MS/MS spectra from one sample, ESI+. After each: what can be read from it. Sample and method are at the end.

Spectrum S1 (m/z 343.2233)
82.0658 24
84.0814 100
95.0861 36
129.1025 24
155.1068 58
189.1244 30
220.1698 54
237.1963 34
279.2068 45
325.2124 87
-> Ion formula C17H31N2O5+; adduct and structure open. Likely class: Carboxylic acids and derivatives. Confidence 1.00. It comes off at 5.2 min.

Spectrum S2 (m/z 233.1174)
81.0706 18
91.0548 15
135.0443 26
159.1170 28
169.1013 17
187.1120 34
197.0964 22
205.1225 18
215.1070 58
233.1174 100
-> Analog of parthenolide (C=C1C(=O)OC2C1CCC(C)=CCCC1(C)OC21); mass difference -16.0313, -CH4. Likely C14H16O3, observed as [M+H]+. The link is tentative. It comes off at 5.2 min.

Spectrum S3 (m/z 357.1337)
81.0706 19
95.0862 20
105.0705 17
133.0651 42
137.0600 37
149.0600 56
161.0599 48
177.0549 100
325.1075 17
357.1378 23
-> Ion formula C20H21O6+; adduct and structure open. Confidence 0.99. It comes off at 5.3 min.

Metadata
Organism or sample type: Mus musculus
Acquired on: Q Exactive
Study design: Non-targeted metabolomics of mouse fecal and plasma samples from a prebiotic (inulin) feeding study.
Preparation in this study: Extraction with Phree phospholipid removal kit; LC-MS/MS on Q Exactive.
Treatment: inulin prebiotic
Extract: Phree phospholipid removal kit
Project: Plasma and Fecal Samples
